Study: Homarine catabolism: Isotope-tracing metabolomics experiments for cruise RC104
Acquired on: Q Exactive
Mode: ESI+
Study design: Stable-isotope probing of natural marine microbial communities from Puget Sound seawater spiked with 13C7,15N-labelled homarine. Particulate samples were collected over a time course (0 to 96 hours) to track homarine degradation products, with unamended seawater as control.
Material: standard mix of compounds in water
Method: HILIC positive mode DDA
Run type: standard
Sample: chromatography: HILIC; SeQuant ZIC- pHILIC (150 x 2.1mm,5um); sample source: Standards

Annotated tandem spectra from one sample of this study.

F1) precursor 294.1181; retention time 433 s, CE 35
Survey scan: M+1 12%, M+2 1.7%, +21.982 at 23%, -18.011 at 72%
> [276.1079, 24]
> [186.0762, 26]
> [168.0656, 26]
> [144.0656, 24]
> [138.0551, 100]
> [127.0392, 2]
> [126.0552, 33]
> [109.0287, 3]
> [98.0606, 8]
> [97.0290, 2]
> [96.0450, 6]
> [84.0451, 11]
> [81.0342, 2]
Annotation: Putatively N-Acetylmuramic Acid (C11H19NO8, [M+H]+): C1(O)OC(CO)C(O)C(OC(C)C(=O)O)C1N=C(C)O.
Peak assignments: m/z 81.0342 C5H5O+; m/z 84.0451 C4H6NO+; m/z 96.0450 C5H6NO+; m/z 97.0290 C5H5O2+; m/z 98.0606 C5H8NO+; m/z 109.0287 C6H5O2+; m/z 126.0552 C6H8NO2+; m/z 127.0392 C6H7O3+; m/z 138.0551 C7H8NO2+; m/z 144.0656 C6H10NO3+; m/z 168.0656 C8H10NO3+; m/z 186.0762 C8H12NO4+; m/z 276.1079 C11H18NO7+ (H2O lost)

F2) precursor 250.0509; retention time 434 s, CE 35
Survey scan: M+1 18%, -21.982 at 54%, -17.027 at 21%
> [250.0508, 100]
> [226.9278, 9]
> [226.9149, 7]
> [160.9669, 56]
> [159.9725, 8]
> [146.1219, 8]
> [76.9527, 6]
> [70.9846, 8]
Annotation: Composition C7H17KNO4S+; not identified further. Another ion of the same compound would help confirm this. Estimated probability 0.98.
Peak assignments: m/z 160.9669 C3H6KO3S+ (C4H11NO lost); m/z 250.0508 precursor

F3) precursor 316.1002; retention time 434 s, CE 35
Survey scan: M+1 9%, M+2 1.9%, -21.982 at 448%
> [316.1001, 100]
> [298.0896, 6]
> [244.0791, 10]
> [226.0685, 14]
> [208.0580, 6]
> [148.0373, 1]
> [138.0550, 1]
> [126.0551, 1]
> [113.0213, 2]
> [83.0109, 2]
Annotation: Putatively N-Acetylmuramic Acid (C11H19NO8, [M+Na]+): CC(O)=NC1C(O)OC(CO)C(O)C1OC(C)C(=O)O.
Peak assignments: m/z 83.0109 C2H4NaO2+; m/z 113.0213 C3H6NaO3+; m/z 126.0551 C6H8NO2+; m/z 138.0550 C7H8NO2+; m/z 148.0373 C6H7NNaO2+; m/z 208.0580 C8H11NNaO4+; m/z 226.0685 C8H13NNaO5+ (C3H6O3 lost); m/z 244.0791 C8H15NNaO6+ (C3H4O2 lost); m/z 298.0896 C11H17NNaO7+ (H2O lost); m/z 316.1001 precursor

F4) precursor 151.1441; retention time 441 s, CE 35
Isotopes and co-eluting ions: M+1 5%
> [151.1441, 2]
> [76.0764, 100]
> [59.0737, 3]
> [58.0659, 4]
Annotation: Composition C6H19N2O2+; not identified further. Class: Organonitrogen compounds. Estimated probability 1.00.
Peak assignments: m/z 76.0764 C3H10NO+ (C3H9NO lost); m/z 151.1441 precursor

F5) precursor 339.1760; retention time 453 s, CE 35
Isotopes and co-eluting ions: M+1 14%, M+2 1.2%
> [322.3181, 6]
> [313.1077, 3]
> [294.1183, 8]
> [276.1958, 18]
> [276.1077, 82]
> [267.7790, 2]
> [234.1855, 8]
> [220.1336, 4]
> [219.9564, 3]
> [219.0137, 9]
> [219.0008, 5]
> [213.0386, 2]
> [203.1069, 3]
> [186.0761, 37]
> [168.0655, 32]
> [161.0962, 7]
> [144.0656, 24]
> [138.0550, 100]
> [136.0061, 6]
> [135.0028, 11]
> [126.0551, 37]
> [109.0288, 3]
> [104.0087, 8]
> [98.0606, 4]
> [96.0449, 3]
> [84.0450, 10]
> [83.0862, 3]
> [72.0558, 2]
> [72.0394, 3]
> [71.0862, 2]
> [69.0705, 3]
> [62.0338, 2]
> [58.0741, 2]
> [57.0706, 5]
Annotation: Ion C13H27N2O8+, likely [M+NH4]+ of C13H23NO8; structure open. Estimated probability 0.90.
Peak assignments: m/z 57.0706 C4H9+; m/z 84.0450 C4H6NO+; m/z 98.0606 C5H8NO+; m/z 126.0551 C6H8NO2+; m/z 138.0550 C7H8NO2+; m/z 144.0656 C6H10NO3+; m/z 161.0962 C11H13O+; m/z 168.0655 C8H10NO3+; m/z 186.0761 C8H12NO4+; m/z 276.1077 C11H18NO7+ (C2H9NO lost); m/z 294.1183 C11H20NO8+ (C2H7N lost)

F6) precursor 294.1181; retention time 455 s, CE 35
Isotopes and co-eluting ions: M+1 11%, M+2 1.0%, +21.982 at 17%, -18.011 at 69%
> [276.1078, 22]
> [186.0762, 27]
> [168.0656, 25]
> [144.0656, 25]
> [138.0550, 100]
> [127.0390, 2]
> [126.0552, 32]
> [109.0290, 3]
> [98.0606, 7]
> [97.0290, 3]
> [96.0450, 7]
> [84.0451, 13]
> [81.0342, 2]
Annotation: [M+H]+, C11H19NO8, CC(O)=NC1C(O)OC(CO)C(O)C1OC(C)C(=O)O, N-Acetylmuramic Acid [level 2] Regioisomers cannot be ruled out by MS2.
Peak assignments: m/z 81.0342 C5H5O+; m/z 84.0451 C4H6NO+; m/z 96.0450 C5H6NO+; m/z 97.0290 C5H5O2+; m/z 98.0606 C5H8NO+; m/z 109.0290 C6H5O2+; m/z 126.0552 C6H8NO2+; m/z 127.0390 C6H7O3+; m/z 138.0550 C7H8NO2+; m/z 144.0656 C6H10NO3+; m/z 168.0656 C8H10NO3+; m/z 186.0762 C8H12NO4+; m/z 276.1078 C11H18NO7+ (H2O lost)

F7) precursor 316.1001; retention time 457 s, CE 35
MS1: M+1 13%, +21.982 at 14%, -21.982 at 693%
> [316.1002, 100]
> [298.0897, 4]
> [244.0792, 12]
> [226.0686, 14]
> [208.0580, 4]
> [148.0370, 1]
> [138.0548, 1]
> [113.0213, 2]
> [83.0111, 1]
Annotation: Putatively N-Acetylmuramic Acid (C11H19NO8, [M+Na]+): CC(O)=NC1C(O)OC(CO)C(O)C1OC(C)C(=O)O.
Peak assignments: m/z 83.0111 C2H4NaO2+; m/z 113.0213 C3H6NaO3+; m/z 138.0548 C7H8NO2+; m/z 148.0370 C6H7NNaO2+; m/z 208.0580 C8H11NNaO4+; m/z 226.0686 C8H13NNaO5+ (C3H6O3 lost); m/z 244.0792 C8H15NNaO6+ (C3H4O2 lost); m/z 298.0897 C11H17NNaO7+ (H2O lost); m/z 316.1002 precursor

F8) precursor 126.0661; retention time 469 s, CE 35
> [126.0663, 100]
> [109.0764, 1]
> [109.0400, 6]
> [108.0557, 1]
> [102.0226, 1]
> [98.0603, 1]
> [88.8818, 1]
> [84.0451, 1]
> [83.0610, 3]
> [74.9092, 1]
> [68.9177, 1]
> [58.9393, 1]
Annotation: Ion C5H8N3O+, likely [M+H]+ of C5H7N3O; structure open. Estimated probability 0.92.
Possible structures for C5H7N3O [M+H]+ (probability): 5-methylcytosine, Cc1cnc(=O)[nH]c1N: 0.48; 1-Methylcytosine, Cn1ccc(N)nc1=O: 0.04; none of these: 0.48
Peak assignments: m/z 83.0610 C4H7N2+ (HNCO lost); m/z 84.0451 C4H6NO+ (CH2N2 lost); m/z 108.0557 C5H6N3+ (H2O lost); m/z 109.0400 C5H5N2O+ (NH3 lost); m/z 126.0663 precursor

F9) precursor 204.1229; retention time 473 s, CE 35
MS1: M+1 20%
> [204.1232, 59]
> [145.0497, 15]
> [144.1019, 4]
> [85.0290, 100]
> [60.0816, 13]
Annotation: Composition C9H18NO4+; not identified further. Estimated probability 1.00.
Peak assignments: m/z 60.0816 C3H10N+; m/z 85.0290 C4H5O2+; m/z 144.1019 C7H14NO2+ (C2H4O2 lost); m/z 145.0497 C6H9O4+ (C3H9N lost); m/z 204.1232 precursor

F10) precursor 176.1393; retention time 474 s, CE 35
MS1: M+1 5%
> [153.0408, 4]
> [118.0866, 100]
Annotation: Composition C7H18N3O2+; not identified further. Estimated probability 0.96.
Peak assignments: m/z 118.0866 C5H12NO2+ (C2H6N2 lost)

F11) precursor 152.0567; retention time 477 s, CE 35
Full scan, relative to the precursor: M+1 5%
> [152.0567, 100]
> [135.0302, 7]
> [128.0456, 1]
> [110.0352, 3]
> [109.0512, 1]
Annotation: Composition C5H6N5O+; not identified further. Estimated probability 1.00.
Peak assignments: m/z 109.0512 C4H5N4+ (HNCO lost); m/z 110.0352 C4H4N3O+ (CH2N2 lost); m/z 135.0302 C5H3N4O+ (NH3 lost); m/z 152.0567 precursor

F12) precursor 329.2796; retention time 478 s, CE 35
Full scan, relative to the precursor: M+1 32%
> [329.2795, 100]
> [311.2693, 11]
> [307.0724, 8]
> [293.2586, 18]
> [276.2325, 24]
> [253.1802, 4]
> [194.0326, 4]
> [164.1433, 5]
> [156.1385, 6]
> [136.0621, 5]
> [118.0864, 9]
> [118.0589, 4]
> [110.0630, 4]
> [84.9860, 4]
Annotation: Composition C18H37N2O3+; not identified further. Estimated probability 0.99.
Peak assignments: m/z 118.0864 C5H12NO2+; m/z 156.1385 C9H18NO+; m/z 164.1433 C11H18N+; m/z 276.2325 C18H30NO+ (2 H2O + NH3 lost); m/z 293.2586 C18H33N2O+ (2 H2O lost); m/z 311.2693 C18H35N2O2+ (H2O lost); m/z 329.2795 precursor

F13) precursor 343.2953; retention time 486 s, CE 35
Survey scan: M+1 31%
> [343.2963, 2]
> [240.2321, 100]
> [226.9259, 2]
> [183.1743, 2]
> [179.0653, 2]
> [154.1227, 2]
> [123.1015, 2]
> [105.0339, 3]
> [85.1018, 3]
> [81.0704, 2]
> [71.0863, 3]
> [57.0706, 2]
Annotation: Composition C19H39N2O3+; not identified further. Class: Carboxylic acids and derivatives. Estimated probability 1.00.
Peak assignments: m/z 240.2321 C15H30NO+; m/z 343.2963 precursor

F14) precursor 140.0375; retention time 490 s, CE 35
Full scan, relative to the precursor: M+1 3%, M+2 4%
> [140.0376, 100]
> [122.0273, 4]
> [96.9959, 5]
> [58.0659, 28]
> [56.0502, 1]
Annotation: Ion C3H10NO3S+, likely [M+H]+ of C3H9NO3S; structure open. Estimated probability 1.00.
Possible structures for C3H9NO3S [M+H]+ (probability): N-Methyltaurine, CNCCS(=O)(=O)O: 0.55; none of these: 0.45
Peak assignments: m/z 58.0659 C3H8N+ (H2O3S lost); m/z 96.9959 CH5O3S+ (C2H5N lost); m/z 122.0273 C3H8NO2S+ (H2O lost); m/z 140.0376 precursor

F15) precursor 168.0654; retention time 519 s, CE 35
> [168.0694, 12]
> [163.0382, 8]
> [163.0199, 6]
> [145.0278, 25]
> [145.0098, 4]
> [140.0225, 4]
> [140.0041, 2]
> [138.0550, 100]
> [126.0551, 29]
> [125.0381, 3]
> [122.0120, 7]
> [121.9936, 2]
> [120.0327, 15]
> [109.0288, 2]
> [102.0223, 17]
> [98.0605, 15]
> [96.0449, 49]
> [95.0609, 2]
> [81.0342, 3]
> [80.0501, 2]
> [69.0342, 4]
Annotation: Composition C8H10NO3+; not identified further. May be an in-source fragment. Estimated probability 1.00.
Peak assignments: m/z 96.0449 C5H6NO+ (C3H4O2 lost); m/z 98.0605 C5H8NO+ (C3H2O2 lost); m/z 126.0551 C6H8NO2+ (C2H2O lost); m/z 138.0550 C7H8NO2+ (CH2O lost)

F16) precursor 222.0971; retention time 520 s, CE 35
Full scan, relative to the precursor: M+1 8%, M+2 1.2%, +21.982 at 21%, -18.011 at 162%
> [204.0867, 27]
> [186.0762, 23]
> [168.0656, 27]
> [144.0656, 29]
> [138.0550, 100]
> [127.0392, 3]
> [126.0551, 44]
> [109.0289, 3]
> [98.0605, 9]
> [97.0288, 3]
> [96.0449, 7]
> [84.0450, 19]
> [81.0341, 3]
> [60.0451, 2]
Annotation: [M+H]+ of N-acetylglucosamine (C8H15NO6); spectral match. CC(O)=NC1C(O)OC(CO)C(O)C1O Alternative with the same formula: N-Acetyl-D-Mannosamine (CC(=O)NC(C=O)C(O)C(O)C(O)CO).
Peak assignments: m/z 60.0451 C2H6NO+; m/z 81.0341 C5H5O+; m/z 84.0450 C4H6NO+; m/z 96.0449 C5H6NO+; m/z 97.0288 C5H5O2+; m/z 98.0605 C5H8NO+; m/z 109.0289 C6H5O2+; m/z 126.0551 C6H8NO2+ (C2H8O4 lost); m/z 127.0392 C6H7O3+ (C2H9NO3 lost); m/z 138.0550 C7H8NO2+ (CH8O4 lost); m/z 144.0656 C6H10NO3+ (C2H6O3 lost); m/z 168.0656 C8H10NO3+ (3 H2O lost); m/z 186.0762 C8H12NO4+ (2 H2O lost); m/z 204.0867 C8H14NO5+ (H2O lost)

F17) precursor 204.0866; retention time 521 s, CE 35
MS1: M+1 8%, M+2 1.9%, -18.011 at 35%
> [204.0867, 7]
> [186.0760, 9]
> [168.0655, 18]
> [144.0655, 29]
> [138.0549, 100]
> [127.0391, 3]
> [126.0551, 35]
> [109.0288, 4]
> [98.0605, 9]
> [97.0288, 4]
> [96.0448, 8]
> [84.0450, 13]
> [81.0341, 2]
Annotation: Composition C8H14NO5+; not identified further. Estimated probability 1.00.
Peak assignments: m/z 84.0450 C4H6NO+; m/z 96.0448 C5H6NO+; m/z 98.0605 C5H8NO+; m/z 109.0288 C6H5O2+ (C2H9NO3 lost); m/z 126.0551 C6H8NO2+ (C2H6O3 lost); m/z 138.0549 C7H8NO2+ (CH6O3 lost); m/z 144.0655 C6H10NO3+ (C2H4O2 lost); m/z 168.0655 C8H10NO3+ (2 H2O lost); m/z 186.0760 C8H12NO4+ (H2O lost); m/z 204.0867 precursor

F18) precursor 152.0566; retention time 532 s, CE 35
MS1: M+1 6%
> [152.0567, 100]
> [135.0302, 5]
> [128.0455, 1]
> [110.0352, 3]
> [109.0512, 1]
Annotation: Composition C5H6N5O+; not identified further. Estimated probability 1.00.
Peak assignments: m/z 109.0512 C4H5N4+ (HNCO lost); m/z 110.0352 C4H4N3O+ (CH2N2 lost); m/z 135.0302 C5H3N4O+ (NH3 lost); m/z 152.0567 precursor
